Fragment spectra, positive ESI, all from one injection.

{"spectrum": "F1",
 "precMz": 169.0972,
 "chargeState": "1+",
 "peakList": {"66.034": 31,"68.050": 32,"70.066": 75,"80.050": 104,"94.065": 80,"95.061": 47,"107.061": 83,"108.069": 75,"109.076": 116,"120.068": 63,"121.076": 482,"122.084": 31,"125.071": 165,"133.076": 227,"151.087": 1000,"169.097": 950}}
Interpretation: C8H13N2O2+; most likely C8H12N2O2 as [M+H]+. No structure assigned. Class: Diazines. RT = 0.7 min Collision energy 57.
Assigned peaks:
  70.066: C4H8N+
  80.050: C5H6N+
  94.065: C6H8N+
  95.061: C5H7N2+
  107.061: C6H7N2+
  109.076: C6H9N2+
  121.076: C7H9N2+
  125.071: C6H9N2O+
  133.076: C8H9N2+
  151.087: C8H11N2O+
  169.097: C8H13N2O2+ precursor
Chance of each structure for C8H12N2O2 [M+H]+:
  2-[5-(2-hydroxyethyl)pyrazin-2-yl]ethanol, OCCc1cnc(CCO)cn1 (0.24)
  2-[6-(2-hydroxyethyl)pyrazin-2-yl]ethanol, OCCc1cncc(CCO)n1 (0.15)
  2-[3-(2-hydroxyethyl)pyrazin-2-yl]ethanol, OCCc1nccnc1CCO (0.04)
  other (0.57)

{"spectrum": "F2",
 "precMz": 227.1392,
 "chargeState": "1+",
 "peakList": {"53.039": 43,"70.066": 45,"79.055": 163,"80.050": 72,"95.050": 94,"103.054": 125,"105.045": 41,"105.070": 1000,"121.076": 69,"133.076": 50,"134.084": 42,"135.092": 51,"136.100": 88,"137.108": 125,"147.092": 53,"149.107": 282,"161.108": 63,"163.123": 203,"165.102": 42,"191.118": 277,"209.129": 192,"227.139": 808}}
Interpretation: C11H19N2O3+; most likely C11H18N2O3 as [M+H]+. No structure assigned. RT = 0.7 min Collision energy 57.
Assigned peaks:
  53.039: C4H5+
  70.066: C4H8N+
  79.055: C6H7+
  80.050: C5H6N+
  95.050: C6H7O+
  103.054: C8H7+
  105.045: C6H5N2+
  105.070: C8H9+
  121.076: C7H9N2+
  133.076: C8H9N2+
  135.092: C8H11N2+
  137.108: C8H13N2+
  147.092: C9H11N2+
  149.107: C9H13N2+
  161.108: C10H13N2+
  163.123: C10H15N2+
  165.102: C9H13N2O+
  191.118: C11H15N2O+
  209.129: C11H17N2O2+
  227.139: C11H19N2O3+ precursor

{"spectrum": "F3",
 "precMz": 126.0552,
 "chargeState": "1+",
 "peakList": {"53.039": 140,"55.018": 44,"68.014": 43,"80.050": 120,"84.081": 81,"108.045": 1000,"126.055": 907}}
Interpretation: C6H8NO2+; most likely C6H7NO2 as [M+H]+. No structure assigned. RT = 0.7 min Collision energy 57.
Assigned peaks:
  53.039: C4H5+
  55.018: C3H3O+
  68.014: C3H2NO+
  80.050: C5H6N+
  108.045: C6H6NO+
  126.055: C6H8NO2+ precursor

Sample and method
Mass spectrometer: Thermo Q Exactive HF hybrid Orbitrap
Medium: Brain Heart Infusion
Dose: 20 µM
Run type: medium control
Treatment: Econazolenitrate
Material: bacterial growth medium
Run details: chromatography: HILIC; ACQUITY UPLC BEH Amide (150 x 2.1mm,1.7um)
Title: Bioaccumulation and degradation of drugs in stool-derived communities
